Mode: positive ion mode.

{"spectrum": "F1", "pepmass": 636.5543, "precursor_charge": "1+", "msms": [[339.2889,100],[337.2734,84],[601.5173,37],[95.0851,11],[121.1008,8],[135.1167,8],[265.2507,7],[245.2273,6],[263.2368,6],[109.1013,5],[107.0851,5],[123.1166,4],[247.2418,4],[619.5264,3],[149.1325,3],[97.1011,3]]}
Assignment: [M+NH4]+ of DG 18:1_18:2, C39H70O5 (rule-based lipid annotation). RT 22.3 min.
Assigned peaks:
- 601.5173 = C39H69O4+ (H2O + NH3 lost)
- 339.2889 = C21H39O3+
- 337.2734 = C21H37O3+
- 263.2368 = C18H31O+
- 245.2273 = C18H29+
- 135.1167 = C10H15+
- 123.1166 = C9H15+
- 121.1008 = C9H13+
- 109.1013 = C8H13+
- 107.0851 = C8H11+
- 95.0851 = C7H11+

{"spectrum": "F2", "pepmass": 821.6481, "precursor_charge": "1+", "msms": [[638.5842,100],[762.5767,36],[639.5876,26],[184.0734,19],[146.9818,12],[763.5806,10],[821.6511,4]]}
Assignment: C46H91N2NaO6P+; most likely C46H91N2O6P as [M+Na]+. No structure assigned. Likely class: Sphingolipids. (p = 0.99). RT 22.7 min.
Assigned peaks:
- 821.6511 = C46H91N2NaO6P+ precursor
- 762.5767 = C43H82NNaO6P+ (C3H9N lost)
- 146.9818 = C2H5NaO4P+

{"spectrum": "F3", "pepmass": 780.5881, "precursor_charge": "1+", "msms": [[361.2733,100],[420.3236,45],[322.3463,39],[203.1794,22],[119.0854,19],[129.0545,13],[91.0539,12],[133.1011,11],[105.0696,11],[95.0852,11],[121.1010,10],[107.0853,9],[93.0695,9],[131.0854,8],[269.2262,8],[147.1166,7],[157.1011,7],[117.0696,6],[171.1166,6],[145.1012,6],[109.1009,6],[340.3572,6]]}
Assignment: Composition C45H83NO7P+; not identified further. Likely class: Glycerophospholipids. (p = 1.00). RT 22.9 min.
Assigned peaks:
- 420.3236 = C22H47NO4P+
- 361.2733 = C23H37O3+
- 340.3572 = C22H46NO+
- 322.3463 = C22H44N+
- 269.2262 = C20H29+
- 203.1794 = C15H23+
- 171.1166 = C13H15+
- 157.1011 = C12H13+
- 147.1166 = C11H15+
- 145.1012 = C11H13+
- 133.1011 = C10H13+
- 131.0854 = C10H11+
- 129.0545 = C6H9O3+
- 121.1010 = C9H13+
- 119.0854 = C9H11+
- 117.0696 = C9H9+
- 109.1009 = C8H13+
- 107.0853 = C8H11+
- 105.0696 = C8H9+
- 95.0852 = C7H11+
- 93.0695 = C7H9+
- 91.0539 = C7H7+

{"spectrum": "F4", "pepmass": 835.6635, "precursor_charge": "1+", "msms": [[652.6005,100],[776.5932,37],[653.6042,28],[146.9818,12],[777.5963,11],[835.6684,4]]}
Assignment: C47H93N2NaO6P+; most likely C47H93N2O6P as [M+Na]+. No structure assigned. Likely class: Sphingolipids. (p = 0.95). RT 23.3 min.
Assigned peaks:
- 835.6684 = C47H93N2NaO6P+ precursor
- 776.5932 = C44H84NNaO6P+ (C3H9N lost)
- 146.9818 = C2H5NaO4P+

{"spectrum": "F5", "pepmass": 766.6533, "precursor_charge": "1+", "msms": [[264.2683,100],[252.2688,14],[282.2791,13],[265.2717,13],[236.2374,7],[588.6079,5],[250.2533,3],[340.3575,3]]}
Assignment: C46H88NO7+; most likely C46H89NO8 as [M+H-H2O]+. No structure assigned. (p = 0.98). RT 23.4 min.
Assigned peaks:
- 588.6079 = C40H78NO+ (C6H10O6 lost)
- 282.2791 = C18H36NO+
- 264.2683 = C18H34N+
- 252.2688 = C17H34N+
- 236.2374 = C16H30N+

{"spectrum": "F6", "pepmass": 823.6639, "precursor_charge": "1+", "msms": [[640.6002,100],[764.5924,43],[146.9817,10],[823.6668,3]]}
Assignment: C46H93N2NaO6P+; most likely C46H93N2O6P as [M+Na]+. No structure assigned. Likely class: Sphingolipids. (p = 0.92). RT 23.7 min.
Assigned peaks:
- 823.6668 = C46H93N2NaO6P+ precursor
- 764.5924 = C43H84NNaO6P+ (C3H9N lost)
- 146.9817 = C2H5NaO4P+

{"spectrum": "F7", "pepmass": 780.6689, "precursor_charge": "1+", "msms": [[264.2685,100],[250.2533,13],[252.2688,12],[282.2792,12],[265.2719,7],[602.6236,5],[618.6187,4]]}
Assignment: C47H90NO7+; most likely C47H91NO8 as [M+H-H2O]+. No structure assigned. (p = 0.99). RT 23.9 min.
Assigned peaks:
- 602.6236 = C41H80NO+ (C6H10O6 lost)
- 282.2792 = C18H36NO+
- 264.2685 = C18H34N+
- 252.2688 = C17H34N+
- 250.2533 = C17H32N+

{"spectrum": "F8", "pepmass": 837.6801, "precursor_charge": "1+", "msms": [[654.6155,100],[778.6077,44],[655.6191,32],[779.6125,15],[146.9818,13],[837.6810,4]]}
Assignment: C47H95N2NaO6P+; most likely C47H95N2O6P as [M+Na]+. No structure assigned. (p = 0.99). RT 23.9 min.
Assigned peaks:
- 837.6810 = C47H95N2NaO6P+ precursor
- 778.6077 = C44H86NNaO6P+ (C3H9N lost)
- 146.9818 = C2H5NaO4P+

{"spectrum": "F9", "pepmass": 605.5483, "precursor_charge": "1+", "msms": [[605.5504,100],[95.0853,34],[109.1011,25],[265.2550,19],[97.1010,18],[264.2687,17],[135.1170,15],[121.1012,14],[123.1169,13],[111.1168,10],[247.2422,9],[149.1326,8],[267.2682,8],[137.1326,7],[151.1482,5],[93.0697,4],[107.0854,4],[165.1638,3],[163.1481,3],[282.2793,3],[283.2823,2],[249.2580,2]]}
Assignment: C39H73O4+; most likely C39H74O5 as [M+H-H2O]+. No structure assigned. (p = 0.94). RT 24.1 min.
Assigned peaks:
- 605.5504 = C39H73O4+ precursor
- 267.2682 = C18H35O+
- 249.2580 = C18H33+
- 247.2422 = C18H31+
- 165.1638 = C12H21+
- 163.1481 = C12H19+
- 151.1482 = C11H19+
- 149.1326 = C11H17+
- 137.1326 = C10H17+
- 135.1170 = C10H15+
- 123.1169 = C9H15+
- 121.1012 = C9H13+
- 111.1168 = C8H15+
- 109.1011 = C8H13+
- 107.0854 = C8H11+
- 97.1010 = C7H13+
- 95.0853 = C7H11+
- 93.0697 = C7H9+

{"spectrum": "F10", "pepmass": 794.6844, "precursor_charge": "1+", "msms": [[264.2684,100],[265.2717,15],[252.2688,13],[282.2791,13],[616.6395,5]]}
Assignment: C48H92NO7+; most likely C48H93NO8 as [M+H-H2O]+. No structure assigned. (p = 0.99). RT 24.3 min.
Assigned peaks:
- 616.6395 = C42H82NO+ (C6H10O6 lost)
- 282.2791 = C18H36NO+
- 264.2684 = C18H34N+
- 252.2688 = C17H34N+

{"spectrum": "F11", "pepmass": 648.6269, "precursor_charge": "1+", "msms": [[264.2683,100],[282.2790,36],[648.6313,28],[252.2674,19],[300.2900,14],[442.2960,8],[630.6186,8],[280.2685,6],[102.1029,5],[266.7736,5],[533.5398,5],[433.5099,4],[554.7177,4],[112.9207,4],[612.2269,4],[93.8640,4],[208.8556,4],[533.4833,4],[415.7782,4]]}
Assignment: Level 3: Cer 18:1;O2/24:1 | C42H81NO3 | [M+H]+. Double-bond positions are not determined. RT 24.3 min.
Assigned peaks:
- 648.6313 = C42H82NO3+ precursor
- 630.6186 = C42H80NO2+ (H2O lost)
- 300.2900 = C18H38NO2+
- 282.2790 = C18H36NO+
- 264.2683 = C18H34N+
- 252.2674 = C17H34N+

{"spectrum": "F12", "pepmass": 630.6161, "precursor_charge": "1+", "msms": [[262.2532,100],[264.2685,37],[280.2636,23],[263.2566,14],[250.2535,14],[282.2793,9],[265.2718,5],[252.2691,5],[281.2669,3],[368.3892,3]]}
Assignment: ceramide; Cer 42:2;O2; C42H81NO3; [M+H-H2O]+. RT 24.4 min.
Assigned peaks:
- 282.2793 = C18H36NO+
- 280.2636 = C18H34NO+
- 264.2685 = C18H34N+
- 262.2532 = C18H32N+
- 252.2691 = C17H34N+
- 250.2535 = C17H32N+

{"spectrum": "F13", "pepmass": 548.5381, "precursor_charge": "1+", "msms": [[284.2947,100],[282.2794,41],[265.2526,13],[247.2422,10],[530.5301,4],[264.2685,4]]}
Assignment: C36H70NO2+; most likely C36H69NO2 as [M+H]+. No structure assigned. Likely class: Fatty Acyls. (p = 0.94). RT 24.5 min.
Assigned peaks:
- 530.5301 = C36H68NO+ (H2O lost)
- 284.2947 = C18H38NO+
- 282.2794 = C18H36NO+
- 265.2526 = C18H33O+
- 247.2422 = C18H31+
Candidates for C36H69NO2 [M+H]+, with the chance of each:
- N-[(Z)-octadec-9-enoyl]octadecanamide, CCCCCCCCC=CCCCCCCCC(=O)NC(=O)CCCCCCCCCCCCCCCCC, p=0.48
- not listed, p=0.52

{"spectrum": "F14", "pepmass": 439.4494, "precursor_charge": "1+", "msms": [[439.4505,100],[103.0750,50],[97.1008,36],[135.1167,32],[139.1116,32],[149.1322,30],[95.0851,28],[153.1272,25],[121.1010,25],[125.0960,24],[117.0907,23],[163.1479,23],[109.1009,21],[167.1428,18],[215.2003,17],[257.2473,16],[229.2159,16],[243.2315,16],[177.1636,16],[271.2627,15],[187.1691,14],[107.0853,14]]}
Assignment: Composition C29H59O2+; not identified further. Likely class: Fatty Acyls. (p = 0.95). RT 24.6 min.
Assigned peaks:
- 439.4505 = C29H59O2+ precursor
- 271.2627 = C17H35O2+ (C12H24 lost)
- 257.2473 = C16H33O2+ (C13H26 lost)
- 243.2315 = C15H31O2+ (C14H28 lost)
- 229.2159 = C14H29O2+
- 215.2003 = C13H27O2+
- 187.1691 = C11H23O2+
- 177.1636 = C13H21+
- 167.1428 = C11H19O+
- 163.1479 = C12H19+
- 153.1272 = C10H17O+
- 149.1322 = C11H17+
- 139.1116 = C9H15O+
- 135.1167 = C10H15+
- 125.0960 = C8H13O+
- 121.1010 = C9H13+
- 117.0907 = C6H13O2+
- 109.1009 = C8H13+
- 107.0853 = C8H11+
- 103.0750 = C5H11O2+
- 97.1008 = C7H13+
- 95.0851 = C7H11+

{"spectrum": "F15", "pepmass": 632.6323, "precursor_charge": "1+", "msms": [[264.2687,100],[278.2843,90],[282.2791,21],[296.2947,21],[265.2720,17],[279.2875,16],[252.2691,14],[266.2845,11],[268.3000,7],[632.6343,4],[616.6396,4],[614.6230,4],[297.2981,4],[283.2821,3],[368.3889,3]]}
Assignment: Level 3: Cer 42:1;O2 | C42H83NO3 | [M+H-H2O]+. Sum composition; the individual chains are not resolved. RT 25.0 min.
Assigned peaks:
- 632.6343 = C42H82NO2+ precursor
- 296.2947 = C19H38NO+
- 282.2791 = C18H36NO+
- 278.2843 = C19H36N+
- 268.3000 = C18H38N+
- 266.2845 = C18H36N+
- 264.2687 = C18H34N+
- 252.2691 = C17H34N+

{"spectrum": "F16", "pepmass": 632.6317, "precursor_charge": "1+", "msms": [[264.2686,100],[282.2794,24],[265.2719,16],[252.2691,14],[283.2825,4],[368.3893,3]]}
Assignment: Cer 18:1;O2/24:0, C42H83NO3, [M+H-H2O]+; ceramide by its class-specific fragments. RT 25.1 min.
Assigned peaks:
- 282.2794 = C18H36NO+
- 264.2686 = C18H34N+
- 252.2691 = C17H34N+

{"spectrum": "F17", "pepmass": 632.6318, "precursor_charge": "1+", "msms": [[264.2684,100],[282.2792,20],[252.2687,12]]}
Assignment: Lipid: Cer 18:1;O2/24:0 (C42H83NO3, [M+H-H2O]+). Double-bond positions are not determined. RT 25.3 min.
Assigned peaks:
- 282.2792 = C18H36NO+
- 264.2684 = C18H34N+
- 252.2687 = C17H34N+

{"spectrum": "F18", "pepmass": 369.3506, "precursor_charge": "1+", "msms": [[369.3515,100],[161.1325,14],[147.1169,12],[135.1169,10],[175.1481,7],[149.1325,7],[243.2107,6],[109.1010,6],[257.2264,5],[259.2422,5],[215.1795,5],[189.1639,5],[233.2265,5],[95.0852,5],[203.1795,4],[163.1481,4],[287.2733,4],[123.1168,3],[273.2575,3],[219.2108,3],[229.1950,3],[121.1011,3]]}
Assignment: Composition C27H45+; not identified further. (p = 1.00). RT 25.3 min.
Assigned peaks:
- 369.3515 = C27H45+ precursor
- 287.2733 = C21H35+ (C6H10 lost)
- 273.2575 = C20H33+ (C7H12 lost)
- 259.2422 = C19H31+ (C8H14 lost)
- 257.2264 = C19H29+ (C8H16 lost)
- 243.2107 = C18H27+ (C9H18 lost)
- 233.2265 = C17H29+ (C10H16 lost)
- 229.1950 = C17H25+ (C10H20 lost)
- 219.2108 = C16H27+ (C11H18 lost)
- 215.1795 = C16H23+ (C11H22 lost)
- 203.1795 = C15H23+ (C12H22 lost)
- 189.1639 = C14H21+ (C13H24 lost)
- 175.1481 = C13H19+ (C14H26 lost)
- 163.1481 = C12H19+
- 161.1325 = C12H17+
- 149.1325 = C11H17+
- 147.1169 = C11H15+
- 135.1169 = C10H15+
- 123.1168 = C9H15+
- 121.1011 = C9H13+
- 109.1010 = C8H13+
- 95.0852 = C7H11+

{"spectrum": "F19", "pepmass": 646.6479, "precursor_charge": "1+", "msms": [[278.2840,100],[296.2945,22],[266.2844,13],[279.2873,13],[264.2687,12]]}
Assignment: Composition C43H84NO2+; not identified further. (p = 0.99). RT 25.3 min.
Assigned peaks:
- 296.2945 = C19H38NO+
- 278.2840 = C19H36N+
- 266.2844 = C18H36N+
- 264.2687 = C18H34N+

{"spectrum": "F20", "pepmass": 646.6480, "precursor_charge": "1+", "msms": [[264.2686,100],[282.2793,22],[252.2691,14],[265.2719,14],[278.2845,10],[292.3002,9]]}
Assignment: Fragments are those of a ceramide. Mass fits Cer 18:1;O2/25:0, C43H85NO3, as [M+H-H2O]+. RT 25.5 min.
Assigned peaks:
- 292.3002 = C20H38N+
- 282.2793 = C18H36NO+
- 278.2845 = C19H36N+
- 264.2686 = C18H34N+
- 252.2691 = C17H34N+

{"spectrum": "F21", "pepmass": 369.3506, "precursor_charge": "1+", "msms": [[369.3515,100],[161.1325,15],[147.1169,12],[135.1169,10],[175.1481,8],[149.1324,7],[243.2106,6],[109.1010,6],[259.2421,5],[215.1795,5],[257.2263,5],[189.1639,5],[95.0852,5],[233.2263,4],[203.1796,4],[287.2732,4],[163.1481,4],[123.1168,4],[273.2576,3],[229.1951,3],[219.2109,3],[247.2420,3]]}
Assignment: Composition C27H45+; not identified further. (p = 1.00). RT 25.7 min.
Assigned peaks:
- 369.3515 = C27H45+ precursor
- 287.2732 = C21H35+ (C6H10 lost)
- 273.2576 = C20H33+ (C7H12 lost)
- 259.2421 = C19H31+ (C8H14 lost)
- 257.2263 = C19H29+ (C8H16 lost)
- 247.2420 = C18H31+ (C9H14 lost)
- 243.2106 = C18H27+ (C9H18 lost)
- 233.2263 = C17H29+ (C10H16 lost)
- 229.1951 = C17H25+ (C10H20 lost)
- 219.2109 = C16H27+ (C11H18 lost)
- 215.1795 = C16H23+ (C11H22 lost)
- 203.1796 = C15H23+ (C12H22 lost)
- 189.1639 = C14H21+ (C13H24 lost)
- 175.1481 = C13H19+ (C14H26 lost)
- 163.1481 = C12H19+
- 161.1325 = C12H17+
- 149.1324 = C11H17+
- 147.1169 = C11H15+
- 135.1169 = C10H15+
- 123.1168 = C9H15+
- 109.1010 = C8H13+
- 95.0852 = C7H11+

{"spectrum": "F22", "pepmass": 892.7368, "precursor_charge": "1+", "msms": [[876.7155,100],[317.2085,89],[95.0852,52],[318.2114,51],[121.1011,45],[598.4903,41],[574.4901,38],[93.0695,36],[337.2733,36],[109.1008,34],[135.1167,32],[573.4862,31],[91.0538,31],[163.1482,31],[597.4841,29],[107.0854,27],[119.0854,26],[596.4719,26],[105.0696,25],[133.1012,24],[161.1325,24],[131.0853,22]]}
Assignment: Composition C57H98NO6+; not identified further. (p = 0.98). RT 26.0 min.
Assigned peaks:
- 876.7155 = C57H96O6+•
- 573.4862 = C37H65O4+
- 337.2733 = C21H37O3+
- 163.1482 = C12H19+
- 161.1325 = C12H17+
- 135.1167 = C10H15+
- 133.1012 = C10H13+
- 131.0853 = C10H11+
- 121.1011 = C9H13+
- 119.0854 = C9H11+
- 109.1008 = C8H13+
- 107.0854 = C8H11+
- 105.0696 = C8H9+
- 95.0852 = C7H11+
- 93.0695 = C7H9+
- 91.0538 = C7H7+

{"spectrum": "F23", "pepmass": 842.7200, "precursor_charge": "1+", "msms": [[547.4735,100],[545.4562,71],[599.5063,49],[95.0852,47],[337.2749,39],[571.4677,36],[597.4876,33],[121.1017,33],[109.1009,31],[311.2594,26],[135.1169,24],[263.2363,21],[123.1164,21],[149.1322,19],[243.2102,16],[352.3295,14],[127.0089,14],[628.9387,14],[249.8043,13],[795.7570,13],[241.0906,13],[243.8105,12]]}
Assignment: Lipid: TG 50:5 (C53H92O6, [M+NH4]+). RT 26.2 min.
Assigned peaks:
- 597.4876 = C39H65O4+
- 547.4735 = C35H63O4+
- 545.4562 = C35H61O4+
- 337.2749 = C21H37O3+
- 311.2594 = C19H35O3+
- 263.2363 = C18H31O+
- 243.2102 = C18H27+
- 149.1322 = C11H17+
- 135.1169 = C10H15+
- 123.1164 = C9H15+
- 121.1017 = C9H13+
- 109.1009 = C8H13+
- 95.0852 = C7H11+

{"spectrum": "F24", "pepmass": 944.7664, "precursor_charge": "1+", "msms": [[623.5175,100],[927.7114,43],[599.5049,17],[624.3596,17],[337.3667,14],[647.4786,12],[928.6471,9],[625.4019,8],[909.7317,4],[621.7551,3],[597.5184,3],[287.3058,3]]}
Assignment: C61H102NO6+; most likely C61H98O6 as [M+NH4]+. No structure assigned. (p = 1.00). RT 26.4 min.
Assigned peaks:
- 623.5175 = C45H67O+
- 599.5049 = C39H67O4+

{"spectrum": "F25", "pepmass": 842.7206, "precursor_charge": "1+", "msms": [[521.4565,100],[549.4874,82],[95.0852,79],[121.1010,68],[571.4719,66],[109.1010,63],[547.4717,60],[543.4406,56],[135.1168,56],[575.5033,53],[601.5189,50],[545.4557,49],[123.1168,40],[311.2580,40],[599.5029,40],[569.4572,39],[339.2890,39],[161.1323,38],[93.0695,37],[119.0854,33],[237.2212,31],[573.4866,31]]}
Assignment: triacylglycerol; TG 50:5; C53H92O6; [M+NH4]+. RT 26.4 min.
Assigned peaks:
- 601.5189 = C39H69O4+
- 599.5029 = C39H67O4+
- 575.5033 = C37H67O4+
- 573.4866 = C37H65O4+
- 571.4719 = C37H63O4+
- 569.4572 = C37H61O4+
- 549.4874 = C35H65O4+
- 547.4717 = C35H63O4+
- 545.4557 = C35H61O4+
- 543.4406 = C35H59O4+
- 521.4565 = C33H61O4+
- 339.2890 = C21H39O3+
- 311.2580 = C19H35O3+
- 237.2212 = C16H29O+
- 161.1323 = C12H17+
- 135.1168 = C10H15+
- 123.1168 = C9H15+
- 121.1010 = C9H13+
- 119.0854 = C9H11+
- 109.1010 = C8H13+
- 95.0852 = C7H11+
- 93.0695 = C7H9+

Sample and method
Species: Homo sapiens
Preparation in this study: Modified Folch chloroform/methanol extraction of 25 µL plasma; reversed-phase CSH C18 LC with positive ESI on an LTQ Orbitrap Velos; Agilent 6560 IM-QTOF also used.
Material: plasma
Extract: modified Folch chloroform/methanol
Method: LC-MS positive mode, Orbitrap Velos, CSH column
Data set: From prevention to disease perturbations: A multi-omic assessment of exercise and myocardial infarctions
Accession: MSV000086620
